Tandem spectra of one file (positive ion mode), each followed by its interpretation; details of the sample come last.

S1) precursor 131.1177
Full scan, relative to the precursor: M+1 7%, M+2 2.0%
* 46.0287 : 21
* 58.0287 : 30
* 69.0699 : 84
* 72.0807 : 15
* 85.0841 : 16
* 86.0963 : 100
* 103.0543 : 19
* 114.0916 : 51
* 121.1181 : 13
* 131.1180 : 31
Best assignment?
Likely formula C6H14N2O ([M+H]+, ion C6H15N2O+). Class: Carboxylic acids and derivatives. RT = 6.8 min Collision energy 50.
Ranked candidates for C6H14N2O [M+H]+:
  N-(5-aminopentyl)formamide, NCCCCCNC=O 0.45
  not listed 0.55
Peak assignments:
  46.0287: CH4NO+ loss of C5H11N
  58.0287: C2H4NO+ loss of C4H11N
  69.0699: C5H9+ loss of CH6N2O
  72.0807: C4H10N+ loss of C2H5NO
  86.0963: C5H12N+ loss of CH3NO
  114.0916: C6H12NO+ loss of NH3
  131.1180: C6H15N2O+ precursor

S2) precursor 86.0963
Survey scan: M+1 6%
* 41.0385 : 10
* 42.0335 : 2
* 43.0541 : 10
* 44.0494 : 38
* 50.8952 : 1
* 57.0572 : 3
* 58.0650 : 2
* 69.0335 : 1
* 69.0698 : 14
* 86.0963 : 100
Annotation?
Composition C5H12N+; not identified further. Possibly formed in the source. RT = 6.8 min Collision energy 50.
Peak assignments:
  41.0385: C3H5+ loss of C2H7N
  42.0335: C2H4N+ loss of C3H8
  43.0541: C3H7+ loss of C2H5N
  44.0494: C2H6N+ loss of C3H6
  58.0650: C3H8N+ loss of C2H4
  69.0698: C5H9+ loss of NH3
  86.0963: C5H12N+ precursor

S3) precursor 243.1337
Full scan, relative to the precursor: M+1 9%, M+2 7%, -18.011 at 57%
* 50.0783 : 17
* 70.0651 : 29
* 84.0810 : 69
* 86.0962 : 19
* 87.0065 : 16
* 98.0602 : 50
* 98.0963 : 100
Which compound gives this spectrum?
Composition C11H19N2O4+; not identified further. RT = 6.8 min Collision energy 50.
Peak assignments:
  70.0651: C4H8N+
  84.0810: C5H10N+
  86.0962: C5H12N+
  98.0602: C5H8NO+
  98.0963: C6H12N+

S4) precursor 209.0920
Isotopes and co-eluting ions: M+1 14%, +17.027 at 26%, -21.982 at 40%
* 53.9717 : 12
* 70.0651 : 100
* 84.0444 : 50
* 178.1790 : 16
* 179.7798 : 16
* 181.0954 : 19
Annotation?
Composition C10H13N2O3+; not identified further. RT = 6.8 min Collision energy 50.
Ranked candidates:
  1,7-diazatricyclo[7.3.0.03,7]dodecane-2,6,8-trione, O=C1C2CCC(=O)N2C(=O)C2CCCN12 as [M+H]+ 0.21
  Cyclo(Pro-Glu), O=C(O)CCC1NC(=O)C2CCCN2C1=O as [M+H-H2O]+ 0.10
  PyroGlu-Pro, O=C1CCC(C(=O)N2CCCC2C(=O)O)N1 as [M+H-H2O]+ 0.06
  not listed 0.63
Peak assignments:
  70.0651: C4H8N+
  84.0444: C4H6NO+

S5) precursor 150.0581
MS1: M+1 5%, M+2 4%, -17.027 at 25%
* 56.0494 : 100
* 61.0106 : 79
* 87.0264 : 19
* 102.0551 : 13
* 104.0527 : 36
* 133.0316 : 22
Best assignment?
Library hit: Methionine; C5H11NO2S; [M+H]+; CSCCC(N)C(=O)O. Class: Organic acids and derivatives > Carboxylic acids and derivatives. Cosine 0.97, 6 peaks. RT = 6.8 min Collision energy 50.
Peak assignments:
  56.0494: C3H6N+ loss of C2H6O2S
  61.0106: C2H5S+ loss of C3H7NO2
  87.0264: C4H7S+ loss of CH5NO2
  102.0551: C4H8NO2+ loss of CH4S
  104.0527: C4H10NS+ loss of CH2O2
  133.0316: C5H9O2S+ loss of NH3

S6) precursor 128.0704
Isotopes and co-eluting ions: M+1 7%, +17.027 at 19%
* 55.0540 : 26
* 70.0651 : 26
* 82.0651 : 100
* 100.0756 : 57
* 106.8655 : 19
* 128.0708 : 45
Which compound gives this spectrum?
Likely formula C6H9NO2 ([M+H]+, ion C6H10NO2+). RT = 6.8 min Collision energy 50.
Peak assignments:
  55.0540: C4H7+ loss of C2H3NO2
  70.0651: C4H8N+ loss of C2H2O2
  82.0651: C5H8N+ loss of CH2O2
  100.0756: C5H10NO+ loss of CO
  128.0708: C6H10NO2+ precursor

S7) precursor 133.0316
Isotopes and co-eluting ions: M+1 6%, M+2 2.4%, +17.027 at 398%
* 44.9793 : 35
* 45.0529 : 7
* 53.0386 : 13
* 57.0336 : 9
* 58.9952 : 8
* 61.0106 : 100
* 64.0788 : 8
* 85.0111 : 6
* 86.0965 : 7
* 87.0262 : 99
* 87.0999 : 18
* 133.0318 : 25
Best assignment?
Composition C5H9O2S+; not identified further. RT = 6.8 min Collision energy 50.
Peak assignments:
  44.9793: CHS+ loss of C4H8O2
  53.0386: C4H5+ loss of CH4O2S
  57.0336: C3H5O+ loss of C2H4OS
  58.9952: C2H3S+ loss of C3H6O2
  61.0106: C2H5S+ loss of C3H4O2
  85.0111: C4H5S+ loss of CH4O2
  87.0262: C4H7S+ loss of CH2O2
  133.0318: C5H9O2S+ precursor

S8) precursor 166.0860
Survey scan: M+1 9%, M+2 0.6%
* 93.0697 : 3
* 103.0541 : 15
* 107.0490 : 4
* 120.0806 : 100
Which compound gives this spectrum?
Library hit: Phenylalanine; C9H11NO2; [M+H]+; NC(Cc1ccccc1)C(=O)O. RT = 6.8 min Collision energy 50.
Peak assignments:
  93.0697: C7H9+ loss of C2H3NO2
  103.0541: C8H7+ loss of CH5NO2
  107.0490: C7H7O+ loss of C2H5NO
  120.0806: C8H10N+ loss of CH2O2

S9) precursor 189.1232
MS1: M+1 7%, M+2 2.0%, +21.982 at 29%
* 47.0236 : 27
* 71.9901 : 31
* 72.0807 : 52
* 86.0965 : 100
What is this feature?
Composition C8H17N2O3+; not identified further. Class: Carboxylic acids and derivatives. RT = 6.8 min Collision energy 50.
Peak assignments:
  72.0807: C4H10N+
  86.0965: C5H12N+

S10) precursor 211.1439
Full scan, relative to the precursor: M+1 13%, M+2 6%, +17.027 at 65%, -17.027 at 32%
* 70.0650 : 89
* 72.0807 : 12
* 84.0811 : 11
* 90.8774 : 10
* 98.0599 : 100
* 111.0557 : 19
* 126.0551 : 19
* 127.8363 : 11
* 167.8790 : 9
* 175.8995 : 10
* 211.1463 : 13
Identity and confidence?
Composition C11H19N2O2+; not identified further. Class: Carboxylic acids and derivatives. RT = 6.8 min Collision energy 50.
Peak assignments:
  70.0650: C4H8N+
  72.0807: C4H10N+
  84.0811: C5H10N+
  98.0599: C5H8NO+
  111.0557: C5H7N2O+
  126.0551: C6H8NO2+ loss of C5H11N
  211.1463: C11H19N2O2+ precursor

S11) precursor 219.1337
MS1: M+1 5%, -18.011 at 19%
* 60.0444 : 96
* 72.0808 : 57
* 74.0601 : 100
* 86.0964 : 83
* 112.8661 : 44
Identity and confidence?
Likely formula C9H18N2O4 ([M+H]+, ion C9H19N2O4+). Class: Carboxylic acids and derivatives. RT = 6.8 min Collision energy 50.
Peak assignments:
  60.0444: C2H6NO+
  72.0808: C4H10N+
  74.0601: C3H8NO+
  86.0964: C5H12N+

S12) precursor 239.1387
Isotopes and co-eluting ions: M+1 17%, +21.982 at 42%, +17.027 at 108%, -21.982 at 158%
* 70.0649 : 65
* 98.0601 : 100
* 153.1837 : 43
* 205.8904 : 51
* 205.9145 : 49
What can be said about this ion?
Composition C12H19N2O3+; not identified further. RT = 6.8 min Collision energy 50.
Peak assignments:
  70.0649: C4H8N+
  98.0601: C5H8NO+

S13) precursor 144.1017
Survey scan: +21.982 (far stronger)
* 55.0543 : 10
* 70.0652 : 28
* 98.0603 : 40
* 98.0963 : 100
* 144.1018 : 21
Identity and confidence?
Composition C7H14NO2+; not identified further. Class: Carboxylic acids and derivatives. RT = 6.8 min Collision energy 50.
Peak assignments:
  55.0543: C4H7+ loss of C3H7NO2
  70.0652: C4H8N+ loss of C3H6O2
  98.0603: C5H8NO+ loss of C2H6O
  98.0963: C6H12N+ loss of CH2O2
  144.1018: C7H14NO2+ precursor

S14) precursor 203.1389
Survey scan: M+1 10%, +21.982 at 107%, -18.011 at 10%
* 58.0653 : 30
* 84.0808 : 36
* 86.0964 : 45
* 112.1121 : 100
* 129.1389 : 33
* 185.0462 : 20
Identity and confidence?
Likely formula C9H18N2O3 ([M+H]+, ion C9H19N2O3+). RT = 6.8 min Collision energy 50.
Peak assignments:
  58.0653: C3H8N+
  84.0808: C5H10N+
  86.0964: C5H12N+
  112.1121: C7H14N+ loss of C2H5NO3
  129.1389: C7H17N2+ loss of C2H2O3

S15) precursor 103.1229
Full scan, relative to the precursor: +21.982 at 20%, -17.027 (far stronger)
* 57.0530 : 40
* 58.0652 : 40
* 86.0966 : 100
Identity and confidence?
Likely formula C5H14N2 ([M+H]+, ion C5H15N2+). Class: Organonitrogen compounds. RT = 6.8 min Collision energy 50.
Ranked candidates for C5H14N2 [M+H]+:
  Dimethylaminopropylamine, CN(C)CCCN 0.12
  Cadaverine, NCCCCCN 0.05
  N'-ethylpropane-1,3-diamine, CCNCCCN 0.04
  not listed 0.79
Peak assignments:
  58.0652: C3H8N+ loss of C2H7N
  86.0966: C5H12N+ loss of NH3

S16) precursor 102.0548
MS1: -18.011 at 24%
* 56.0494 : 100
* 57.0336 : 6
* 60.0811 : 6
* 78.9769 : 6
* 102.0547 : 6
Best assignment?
Composition C4H8NO2+; not identified further. Possibly formed in the source. RT = 6.8 min Collision energy 50.
Peak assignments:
  56.0494: C3H6N+ loss of CH2O2
  57.0336: C3H5O+ loss of CH3NO
  102.0547: C4H8NO2+ precursor

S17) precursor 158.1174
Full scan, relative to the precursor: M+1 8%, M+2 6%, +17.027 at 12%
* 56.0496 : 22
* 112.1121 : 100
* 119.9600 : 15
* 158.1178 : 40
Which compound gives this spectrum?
Composition C8H16NO2+; not identified further. RT = 6.8 min Collision energy 50.
Peak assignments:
  56.0496: C3H6N+
  112.1121: C7H14N+ loss of CH2O2
  158.1178: C8H16NO2+ precursor

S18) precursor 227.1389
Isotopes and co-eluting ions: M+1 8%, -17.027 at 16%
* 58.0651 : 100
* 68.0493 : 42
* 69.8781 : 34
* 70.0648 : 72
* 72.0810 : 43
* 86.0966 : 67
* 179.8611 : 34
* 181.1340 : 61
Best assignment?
Likely formula C11H18N2O3 ([M+H]+, ion C11H19N2O3+). RT = 6.8 min Collision energy 50.
Ranked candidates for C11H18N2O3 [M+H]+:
  cyclo(L-Leu-L-4-Hyp), CC(C)CC1NC(=O)C2CC(O)CN2C1=O 0.12
  CC(C)CC1NC(=O)C2C(O)CCN2C1=O 0.10
  CCC(C)C1NC(=O)C2C(O)CCN2C1=O 0.07
  CCC(C)C1NC(=O)C2CCC(O)N2C1=O 0.04
  Staphyloamide A, CCC(C)C1NC(=O)C2(O)CCCN2C1=O 0.04
  not listed 0.63
Peak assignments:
  58.0651: C3H8N+
  68.0493: C4H6N+
  70.0648: C4H8N+
  72.0810: C4H10N+
  86.0966: C5H12N+
  181.1340: C10H17N2O+ loss of CH2O2

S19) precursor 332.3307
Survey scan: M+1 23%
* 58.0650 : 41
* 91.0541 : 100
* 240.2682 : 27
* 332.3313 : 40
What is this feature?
Composition C23H42N+; not identified further. Class: Benzene and substituted derivatives. RT = 6.8 min Collision energy 50.
Peak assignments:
  58.0650: C3H8N+
  91.0541: C7H7+
  240.2682: C16H34N+ loss of C7H8
  332.3313: C23H42N+ precursor

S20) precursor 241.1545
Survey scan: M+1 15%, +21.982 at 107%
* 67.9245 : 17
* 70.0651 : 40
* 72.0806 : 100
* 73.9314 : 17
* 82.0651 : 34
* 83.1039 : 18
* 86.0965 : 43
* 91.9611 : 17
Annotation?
Composition C12H21N2O3+; not identified further. Class: Carboxylic acids and derivatives. RT = 6.8 min Collision energy 50.
Peak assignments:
  70.0651: C4H8N+
  72.0806: C4H10N+
  82.0651: C5H8N+
  86.0965: C5H12N+

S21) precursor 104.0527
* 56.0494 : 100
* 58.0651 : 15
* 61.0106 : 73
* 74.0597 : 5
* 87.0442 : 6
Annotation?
Composition C4H10NS+; not identified further. Possibly formed in the source. RT = 6.8 min Collision energy 50.
Peak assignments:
  56.0494: C3H6N+ loss of CH4S
  58.0651: C3H8N+ loss of CH2S
  61.0106: C2H5S+ loss of C2H5N

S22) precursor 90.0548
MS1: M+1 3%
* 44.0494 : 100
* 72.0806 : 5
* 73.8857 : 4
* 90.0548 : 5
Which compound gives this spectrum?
Composition C3H8NO2+; not identified further. RT = 6.8 min Collision energy 50.
Ranked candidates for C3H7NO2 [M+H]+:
  Alanine, CC(N)C(=O)O 0.26
  Sarcosine, CNCC(=O)O 0.03
  not listed 0.71
Peak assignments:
  44.0494: C2H6N+ loss of CH2O2
  90.0548: C3H8NO2+ precursor

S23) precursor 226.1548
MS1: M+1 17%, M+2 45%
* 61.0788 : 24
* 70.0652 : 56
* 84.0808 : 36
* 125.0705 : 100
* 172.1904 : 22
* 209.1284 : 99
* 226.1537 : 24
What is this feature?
Likely formula C11H19N3O2 ([M+H]+, ion C11H20N3O2+). Class: Carboxylic acids and derivatives. RT = 6.8 min Collision energy 50.
Ranked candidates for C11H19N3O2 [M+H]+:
  NCCCCC1NC(=O)C2CCCN2C1=O 0.30
  not listed 0.70
Peak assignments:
  70.0652: C4H8N+
  84.0808: C5H10N+
  125.0705: C6H9N2O+
  209.1284: C11H17N2O2+ loss of NH3
  226.1537: C11H20N3O2+ precursor

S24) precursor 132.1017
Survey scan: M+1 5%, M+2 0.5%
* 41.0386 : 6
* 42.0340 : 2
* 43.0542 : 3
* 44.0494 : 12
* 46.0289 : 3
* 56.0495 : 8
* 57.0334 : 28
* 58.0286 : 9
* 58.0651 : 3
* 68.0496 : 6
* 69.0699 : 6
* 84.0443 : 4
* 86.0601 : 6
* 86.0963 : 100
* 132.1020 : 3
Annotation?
Composition C6H14NO2+; not identified further. Class: Carboxylic acids and derivatives. Possibly formed in the source. RT = 6.8 min Collision energy 50.
Peak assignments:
  41.0386: C3H5+ loss of C3H9NO2
  44.0494: C2H6N+ loss of C4H8O2
  56.0495: C3H6N+ loss of C3H8O2
  57.0334: C3H5O+ loss of C3H9NO
  58.0286: C2H4NO+ loss of C4H10O
  68.0496: C4H6N+ loss of C2H8O2
  69.0699: C5H9+ loss of CH5NO2
  86.0601: C4H8NO+ loss of C2H6O
  86.0963: C5H12N+ loss of CH2O2
  132.1020: C6H14NO2+ precursor

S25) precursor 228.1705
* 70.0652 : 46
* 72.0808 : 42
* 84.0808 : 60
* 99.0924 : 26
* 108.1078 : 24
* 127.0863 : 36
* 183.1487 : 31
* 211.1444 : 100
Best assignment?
Composition C11H22N3O2+; not identified further. RT = 6.8 min Collision energy 50.
Peak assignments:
  70.0652: C4H8N+
  72.0808: C4H10N+
  84.0808: C5H10N+
  99.0924: C5H11N2+
  127.0863: C6H11N2O+
  183.1487: C10H19N2O+ loss of CH3NO
  211.1444: C11H19N2O2+ loss of NH3

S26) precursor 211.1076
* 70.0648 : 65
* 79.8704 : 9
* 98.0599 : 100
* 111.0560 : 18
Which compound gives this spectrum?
Composition C10H15N2O3+; not identified further. RT = 6.8 min Collision energy 50.
Peak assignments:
  70.0648: C4H8N+
  98.0599: C5H8NO+
  111.0560: C5H7N2O+

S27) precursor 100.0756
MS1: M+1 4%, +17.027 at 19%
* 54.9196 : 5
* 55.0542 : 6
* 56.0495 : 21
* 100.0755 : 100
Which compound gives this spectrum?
Composition C5H10NO+; not identified further. RT = 6.8 min Collision energy 50.
Peak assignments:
  55.0542: C4H7+ loss of CH3NO
  56.0495: C3H6N+ loss of C2H4O
  100.0755: C5H10NO+ precursor

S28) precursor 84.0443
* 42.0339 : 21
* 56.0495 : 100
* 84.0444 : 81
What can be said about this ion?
Composition C4H6NO+; not identified further. RT = 6.8 min Collision energy 50.
Peak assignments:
  42.0339: C2H4N+ loss of C2H2O
  56.0495: C3H6N+ loss of CO
  84.0444: C4H6NO+ precursor

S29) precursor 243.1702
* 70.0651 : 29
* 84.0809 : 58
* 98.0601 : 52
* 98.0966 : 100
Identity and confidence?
Composition C12H23N2O3+; not identified further. RT = 6.8 min Collision energy 50.
Peak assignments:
  70.0651: C4H8N+
  84.0809: C5H10N+
  98.0601: C5H8NO+
  98.0966: C6H12N+

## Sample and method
Organism: Escherichia coli
Mass spectrometer: Thermo Orbitrap Exploris 240
Time: 4 h
Material: culture supernatant
Dose: 4x MIC
Strain: clinical isolate
Title: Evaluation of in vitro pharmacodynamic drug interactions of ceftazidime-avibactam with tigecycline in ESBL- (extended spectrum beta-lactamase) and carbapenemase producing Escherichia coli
